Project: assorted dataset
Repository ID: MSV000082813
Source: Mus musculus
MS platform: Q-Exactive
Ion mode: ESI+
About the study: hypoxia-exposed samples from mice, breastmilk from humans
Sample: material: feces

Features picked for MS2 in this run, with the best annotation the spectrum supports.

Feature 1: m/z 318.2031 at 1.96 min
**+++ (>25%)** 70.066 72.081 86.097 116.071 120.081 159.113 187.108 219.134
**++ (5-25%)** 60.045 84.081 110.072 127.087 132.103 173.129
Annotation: C14H28N3O5+; most likely C14H27N3O5 as [M+H]+. No structure assigned. Likely class: Polypeptides. Estimated probability 0.99.
Assigned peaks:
  60.045 C2H6NO+
  70.066 C4H8N+
  72.081 C4H10N+
  84.081 C5H10N+
  86.097 C5H12N+
  110.072 C5H8N3+
  116.071 C5H10NO2+
  120.081 C8H10N+ (loss of C6H18N2O5)
  127.087 C6H11N2O+ (loss of C8H17NO4)
  132.103 C6H14NO2+ (loss of C8H14N2O3)
  159.113 C7H15N2O2+ (loss of C7H13NO3)
  173.129 C8H17N2O2+ (loss of C6H11NO3)
  187.108 C8H15N2O3+ (loss of C6H13NO2)
  219.134 C9H19N2O4+ (loss of C5H9NO)
Structure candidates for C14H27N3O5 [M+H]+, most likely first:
  Val-Ser-Ile, CCC(C)C(NC(=O)C(CO)NC(=O)C(N)C(C)C)C(=O)O, p=20%
  Val-Ser-Leu, CC(C)CC(NC(=O)C(CO)NC(=O)C(N)C(C)C)C(=O)O, p=4%
  other, p=76%

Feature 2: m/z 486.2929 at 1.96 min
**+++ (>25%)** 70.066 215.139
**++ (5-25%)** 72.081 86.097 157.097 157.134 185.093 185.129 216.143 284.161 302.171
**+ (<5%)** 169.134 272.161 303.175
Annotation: C22H40N5O7+; most likely C22H39N5O7 as [M+H]+. No structure assigned. Likely class: Polypeptides. Estimated probability 1.00.
Assigned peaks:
  70.066 C4H8N+
  72.081 C4H10N+
  86.097 C5H12N+
  157.097 C7H13N2O2+
  157.134 C8H17N2O+
  185.093 C8H13N2O3+
  185.129 C9H17N2O2+
  215.139 C10H19N2O3+
  284.161 C13H22N3O4+
  302.171 C13H24N3O5+ (loss of C9H16N2O2)
Structure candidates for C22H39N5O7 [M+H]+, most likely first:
  CC(C)CC(NC(=O)C(C)N)C(=O)NC(CO)C(=O)N1CCCC1C(=O)NC(C(=O)O)C(C)C (in silico), p=6%
  CC(C)CC(N)C(=O)NC(C)C(=O)NC(CO)C(=O)N1CCCC1C(=O)NC(C(=O)O)C(C)C (in silico), p=6%
  other, p=88%

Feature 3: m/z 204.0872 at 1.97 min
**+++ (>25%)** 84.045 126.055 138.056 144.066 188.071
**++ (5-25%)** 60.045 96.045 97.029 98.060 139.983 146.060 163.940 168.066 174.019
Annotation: Ion formula C8H14NO5+; adduct and structure open. Likely class: Organooxygen compounds. Estimated probability 1.00.
Assigned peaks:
  60.045 C2H6NO+ (loss of C6H8O4)
  84.045 C4H6NO+ (loss of C4H8O4)
  96.045 C5H6NO+ (loss of C3H8O4)
  97.029 C5H5O2+ (loss of C3H9NO3)
  98.060 C5H8NO+ (loss of C3H6O4)
  126.055 C6H8NO2+ (loss of C2H6O3)
  138.056 C7H8NO2+ (loss of CH6O3)
  144.066 C6H10NO3+ (loss of C2H4O2)
  168.066 C8H10NO3+ (loss of 2 H2O)

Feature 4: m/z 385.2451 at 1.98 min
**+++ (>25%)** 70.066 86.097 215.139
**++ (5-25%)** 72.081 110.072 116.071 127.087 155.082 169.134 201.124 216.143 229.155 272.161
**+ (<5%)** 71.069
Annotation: C18H33N4O5+; most likely C18H32N4O5 as [M+H]+. No structure assigned. Likely class: Polypeptides. Estimated probability 0.97.
Assigned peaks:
  70.066 C4H8N+
  72.081 C4H10N+
  86.097 C5H12N+
  110.072 C5H8N3+
  116.071 C5H10NO2+
  127.087 C6H11N2O+
  155.082 C7H11N2O2+
  169.134 C9H17N2O+
  201.124 C9H17N2O3+ (loss of C9H16N2O2)
  215.139 C10H19N2O3+ (loss of C8H14N2O2)
  229.155 C11H21N2O3+ (loss of C7H12N2O2)
  272.161 C12H22N3O4+ (loss of C6H11NO)
Structure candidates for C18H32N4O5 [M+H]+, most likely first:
  CC(C)CC(N)C(=O)NCC(=O)N1CCCC1C(=O)NC(C(=O)O)C(C)C (in silico), p=11%
  CCC(C)C(N)C(=O)NCC(=O)N1CCCC1C(=O)NC(C(=O)O)C(C)C (in silico), p=9%
  other, p=80%

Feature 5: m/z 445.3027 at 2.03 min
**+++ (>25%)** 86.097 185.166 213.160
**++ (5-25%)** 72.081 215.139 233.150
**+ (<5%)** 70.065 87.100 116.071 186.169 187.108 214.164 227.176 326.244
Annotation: C21H41N4O6+; most likely C21H40N4O6 as [M+H]+. No structure assigned. Estimated probability 0.99.
Assigned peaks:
  70.065 C4H8N+
  72.081 C4H10N+
  86.097 C5H12N+
  185.166 C10H21N2O+
  213.160 C11H21N2O2+
  215.139 C10H19N2O3+
  233.150 C10H21N2O4+

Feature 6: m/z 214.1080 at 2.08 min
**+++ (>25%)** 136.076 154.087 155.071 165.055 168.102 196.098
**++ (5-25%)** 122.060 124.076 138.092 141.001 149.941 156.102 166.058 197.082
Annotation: Ion formula C10H16NO4+; adduct and structure open. Estimated probability 0.98.
Assigned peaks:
  122.060 C7H8NO+ (loss of C3H8O3)
  124.076 C7H10NO+ (loss of C3H6O3)
  136.076 C8H10NO+ (loss of C2H6O3)
  138.092 C8H12NO+ (loss of C2H4O3)
  154.087 C8H12NO2+ (loss of C2H4O2)
  155.071 C8H11O3+ (loss of C2H5NO)
  156.102 C8H14NO2+ (loss of C2H2O2)
  165.055 C9H9O3+ (loss of CH7NO)
  168.102 C9H14NO2+ (loss of CH2O2)
  196.098 C10H14NO3+ (loss of H2O)
  197.082 C10H13O4+ (loss of NH3)

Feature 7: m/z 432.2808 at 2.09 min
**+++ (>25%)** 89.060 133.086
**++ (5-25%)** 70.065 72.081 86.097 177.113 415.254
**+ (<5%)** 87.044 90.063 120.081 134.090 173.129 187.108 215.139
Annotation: Ion formula C18H42NO10+; adduct and structure open. Likely class: Organooxygen compounds. Estimated probability 1.00.
Assigned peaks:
  87.044 C4H7O2+
  89.060 C4H9O2+
  133.086 C6H13O3+
  177.113 C8H17O4+
  415.254 C18H39O10+ (loss of NH3)

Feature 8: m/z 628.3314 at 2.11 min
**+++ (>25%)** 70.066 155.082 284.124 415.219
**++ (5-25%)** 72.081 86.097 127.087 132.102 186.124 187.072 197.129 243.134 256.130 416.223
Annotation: C27H46N7O10+; most likely C27H45N7O10 as [M+H]+. No structure assigned. Likely class: Carboxylic acids and derivatives. Estimated probability 0.93.
Assigned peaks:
  70.066 C4H8N+
  72.081 C4H10N+
  86.097 C5H12N+
  127.087 C6H11N2O+
  132.102 C6H14NO2+
  155.082 C7H11N2O2+
  186.124 C8H16N3O2+
  187.072 C7H11N2O4+
  197.129 C10H17N2O2+
  243.134 C11H19N2O4+
  256.130 C11H18N3O4+
  284.124 C12H18N3O5+
  415.219 C18H31N4O7+

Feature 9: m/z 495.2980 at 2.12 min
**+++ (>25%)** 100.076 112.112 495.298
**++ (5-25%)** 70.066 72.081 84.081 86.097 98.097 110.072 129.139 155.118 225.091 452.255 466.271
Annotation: C28H39N4O4+; most likely C28H38N4O4 as [M+H]+. No structure assigned. Likely class: Macrolactams. Estimated probability 0.93.
Assigned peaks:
  70.066 C4H8N+
  72.081 C4H10N+
  84.081 C5H10N+
  86.097 C5H12N+
  98.097 C6H12N+
  100.076 C5H10NO+
  110.072 C5H8N3+
  112.112 C7H14N+
  129.139 C7H17N2+
  155.118 C8H15N2O+
  225.091 C15H13O2+
  452.255 C26H34N3O4+ (loss of C2H5N)
  466.271 C27H36N3O4+ (loss of CH3N)
  495.298 C28H39N4O4+ precursor
Structure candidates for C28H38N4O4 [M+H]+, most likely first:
  O=C1CC2NCCCNCCCCN(CCCN1)C(=O)CCc1ccc(O)c(c1)Oc1ccc2cc1 (in silico), p=17%
  O=C1CC2NCCCNCCCCN(CCCN1)C(=O)C(Cc1ccc(O)cc1)c1cc2ccc1O (in silico), p=3%
  other, p=80%

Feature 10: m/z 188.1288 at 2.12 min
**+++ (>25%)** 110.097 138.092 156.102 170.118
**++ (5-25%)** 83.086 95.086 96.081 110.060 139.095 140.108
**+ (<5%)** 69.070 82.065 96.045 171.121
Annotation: C9H18NO3+; most likely C9H17NO3 as [M+H]+. No structure assigned. Estimated probability 0.99.
Assigned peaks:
  82.065 C5H8N+ (loss of C4H10O3)
  83.086 C6H11+ (loss of C3H7NO3)
  95.086 C7H11+ (loss of C2H7NO3)
  96.045 C5H6NO+ (loss of C4H12O2)
  96.081 C6H10N+ (loss of C3H8O3)
  110.060 C6H8NO+ (loss of C3H10O2)
  110.097 C7H12N+ (loss of C2H6O3)
  138.092 C8H12NO+ (loss of CH6O2)
  140.108 C8H14NO+ (loss of CH4O2)
  156.102 C8H14NO2+ (loss of CH4O)
  170.118 C9H16NO2+ (loss of H2O)

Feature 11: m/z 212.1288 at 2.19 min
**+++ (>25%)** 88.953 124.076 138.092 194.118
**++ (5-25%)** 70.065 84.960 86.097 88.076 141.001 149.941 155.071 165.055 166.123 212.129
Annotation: Ion formula C11H18NO3+; adduct and structure open. Estimated probability 0.99.
Assigned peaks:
  70.065 C4H8N+ (loss of C7H10O3)
  86.097 C5H12N+ (loss of C6H6O3)
  88.076 C4H10NO+ (loss of C7H8O2)
  124.076 C7H10NO+ (loss of C4H8O2)
  138.092 C8H12NO+ (loss of C3H6O2)
  155.071 C8H11O3+ (loss of C3H7N)
  166.123 C10H16NO+ (loss of CH2O2)
  194.118 C11H16NO2+ (loss of H2O)
  212.129 C11H18NO3+ precursor

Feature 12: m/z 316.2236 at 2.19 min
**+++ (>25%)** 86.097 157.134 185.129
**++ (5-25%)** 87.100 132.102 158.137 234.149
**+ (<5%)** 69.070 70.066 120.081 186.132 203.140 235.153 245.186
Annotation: C15H30N3O4+; most likely C15H29N3O4 as [M+H]+. No structure assigned. Estimated probability 0.99.
Assigned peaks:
  86.097 C5H12N+
  132.102 C6H14NO2+ (loss of C9H16N2O2)
  157.134 C8H17N2O+ (loss of C7H13NO3)
  185.129 C9H17N2O2+ (loss of C6H13NO2)
  234.149 C14H20NO2+ (loss of CH10N2O2)
Structure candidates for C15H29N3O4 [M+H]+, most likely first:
  Ala-Ile-Ile, CCC(C)C(NC(=O)C(NC(=O)C(C)N)C(C)CC)C(=O)O, p=8%
  Ala-Ile-Leu, CCC(C)C(NC(=O)C(C)N)C(=O)NC(CC(C)C)C(=O)O, p=6%
  Ala-Leu-Ile, CCC(C)C(NC(=O)C(CC(C)C)NC(=O)C(C)N)C(=O)O, p=5%
  Ala-Leu-Leu, CC(C)CC(NC(=O)C(CC(C)C)NC(=O)C(C)N)C(=O)O, p=3%
  other, p=78%

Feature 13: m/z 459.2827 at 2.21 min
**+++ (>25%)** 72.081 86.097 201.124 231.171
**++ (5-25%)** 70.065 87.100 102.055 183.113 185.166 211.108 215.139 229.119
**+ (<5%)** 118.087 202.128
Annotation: C21H39N4O7+; most likely C21H38N4O7 as [M+H]+. No structure assigned. Likely class: Polypeptides. Estimated probability 1.00.
Assigned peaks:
  70.065 C4H8N+
  72.081 C4H10N+
  86.097 C5H12N+
  102.055 C4H8NO2+
  118.087 C5H12NO2+
  183.113 C9H15N2O2+
  185.166 C10H21N2O+
  201.124 C9H17N2O3+
  211.108 C10H15N2O3+
  215.139 C10H19N2O3+
  229.119 C10H17N2O4+
  231.171 C11H23N2O3+
Structure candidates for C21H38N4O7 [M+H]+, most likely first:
  CC(C)CC(NC(=O)C(NC(=O)C(N)CCC(=O)O)C(C)C)C(=O)NC(C(=O)O)C(C)C (in silico), p=16%
  other, p=84%

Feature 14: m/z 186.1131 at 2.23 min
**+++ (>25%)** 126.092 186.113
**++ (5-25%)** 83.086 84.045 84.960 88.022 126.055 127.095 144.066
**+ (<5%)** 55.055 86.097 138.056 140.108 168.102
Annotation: Ion formula C9H16NO3+; adduct and structure open. Estimated probability 0.99.
Assigned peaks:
  55.055 C4H7+ (loss of C5H9NO3)
  83.086 C6H11+ (loss of C3H5NO3)
  84.045 C4H6NO+ (loss of C5H10O2)
  126.055 C6H8NO2+ (loss of C3H8O)
  126.092 C7H12NO+ (loss of C2H4O2)
  144.066 C6H10NO3+ (loss of C3H6)
  186.113 C9H16NO3+ precursor

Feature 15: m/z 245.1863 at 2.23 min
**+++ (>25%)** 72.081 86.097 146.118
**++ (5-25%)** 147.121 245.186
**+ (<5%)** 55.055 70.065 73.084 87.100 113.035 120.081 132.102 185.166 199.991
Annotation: C12H25N2O3+; most likely C12H24N2O3 as [M+H]+. No structure assigned. Likely class: Carboxylic acids and derivatives. Estimated probability 1.00.
Assigned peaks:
  55.055 C4H7+ (loss of C8H18N2O3)
  72.081 C4H10N+ (loss of C8H15NO3)
  86.097 C5H12N+ (loss of C7H13NO3)
  146.118 C7H16NO2+ (loss of C5H9NO)
  185.166 C10H21N2O+ (loss of C2H4O2)
  245.186 C12H25N2O3+ precursor

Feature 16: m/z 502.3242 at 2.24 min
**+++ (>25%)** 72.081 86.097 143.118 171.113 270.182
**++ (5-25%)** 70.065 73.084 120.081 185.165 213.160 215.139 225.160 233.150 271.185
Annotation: C23H44N5O7+; most likely C23H43N5O7 as [M+H]+. No structure assigned. Likely class: Carboxylic acids and derivatives. Estimated probability 0.99.
Assigned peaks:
  70.065 C4H8N+
  72.081 C4H10N+
  86.097 C5H12N+
  120.081 C8H10N+
  143.118 C7H15N2O+
  171.113 C8H15N2O2+
  185.165 C10H21N2O+
  213.160 C11H21N2O2+
  215.139 C10H19N2O3+
  225.160 C12H21N2O2+
  233.150 C10H21N2O4+
  270.182 C13H24N3O3+

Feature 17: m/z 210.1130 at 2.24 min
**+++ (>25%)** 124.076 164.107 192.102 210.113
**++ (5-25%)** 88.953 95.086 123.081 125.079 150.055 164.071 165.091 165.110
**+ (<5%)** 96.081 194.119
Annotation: C11H16NO3+; most likely C11H15NO3 as [M+H]+. No structure assigned. Estimated probability 0.76.
Assigned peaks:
  95.086 C7H11+ (loss of C4H5NO3)
  96.081 C6H10N+ (loss of C5H6O3)
  123.081 C8H11O+ (loss of C3H5NO2)
  124.076 C7H10NO+ (loss of C4H6O2)
  150.055 C8H8NO2+ (loss of C3H8O)
  164.071 C9H10NO2+ (loss of C2H6O)
  164.107 C10H14NO+ (loss of CH2O2)
  165.091 C10H13O2+ (loss of CH3NO)
  192.102 C11H14NO2+ (loss of H2O)
  210.113 C11H16NO3+ precursor

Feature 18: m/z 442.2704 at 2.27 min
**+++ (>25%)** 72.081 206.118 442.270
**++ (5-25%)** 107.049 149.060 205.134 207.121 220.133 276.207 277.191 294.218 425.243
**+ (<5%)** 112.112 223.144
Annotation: C25H36N3O4+; most likely C25H35N3O4 as [M+H]+. No structure assigned. Likely class: Phenols. Estimated probability 0.96.
Assigned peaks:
  72.081 C4H10N+
  107.049 C7H7O+
  112.112 C7H14N+
  149.060 C9H9O2+
  205.134 C12H17N2O+
  206.118 C12H16NO2+
  220.133 C13H18NO2+
  276.207 C16H26N3O+ (loss of C9H10O3)
  277.191 C16H25N2O2+ (loss of C9H11NO2)
  294.218 C16H28N3O2+ (loss of C9H8O2)
  425.243 C25H33N2O4+ (loss of NH3)
  442.270 C25H36N3O4+ precursor
Structure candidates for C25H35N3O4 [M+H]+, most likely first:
  NCCCCN(CCCNC(=O)CCc1ccc(O)cc1)C(=O)CCc1ccc(O)cc1 (in silico), p=17%
  O=C(CCc1ccc(O)cc1)NCCCCNCCCNC(=O)CCc1ccc(O)cc1 (in silico), p=3%
  other, p=80%

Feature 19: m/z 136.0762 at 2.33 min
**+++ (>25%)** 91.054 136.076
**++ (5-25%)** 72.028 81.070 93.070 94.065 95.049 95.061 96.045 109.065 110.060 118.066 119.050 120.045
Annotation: Ion formula C8H10NO+; adduct and structure open. Estimated probability 1.00.
Assigned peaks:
  81.070 C6H9+ (loss of C2HNO)
  91.054 C7H7+ (loss of CH3NO)
  93.070 C7H9+ (loss of HNCO)
  94.065 C6H8N+ (loss of C2H2O)
  95.049 C6H7O+ (loss of C2H3N)
  96.045 C5H6NO+ (loss of C3H4)
  109.065 C7H9O+ (loss of HCN)
  110.060 C6H8NO+ (loss of C2H2)
  118.066 C8H8N+ (loss of H2O)
  119.050 C8H7O+ (loss of NH3)
  120.045 C7H6NO+ (loss of CH4)
  136.076 C8H10NO+ precursor

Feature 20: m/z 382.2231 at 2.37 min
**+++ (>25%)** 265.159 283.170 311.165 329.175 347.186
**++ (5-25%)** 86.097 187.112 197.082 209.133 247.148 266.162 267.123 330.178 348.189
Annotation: C20H32NO6+; most likely C20H28O6 as [M+NH4]+. No structure assigned. Estimated probability 0.91.
Assigned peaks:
  187.112 C13H15O+ (loss of C7H17NO5)
  197.082 C10H13O4+ (loss of C10H19NO2)
  209.133 C16H17+ (loss of C4H15NO6)
  247.148 C19H19+ (loss of CH13NO6)
  265.159 C19H21O+ (loss of CH11NO5)
  267.123 C14H19O5+ (loss of C6H13NO)
  283.170 C19H23O2+ (loss of CH9NO4)
  311.165 C20H23O3+ (loss of H9NO3)
  329.175 C20H25O4+ (loss of 2 H2O + NH3)
  347.186 C20H27O5+ (loss of H2O + NH3)
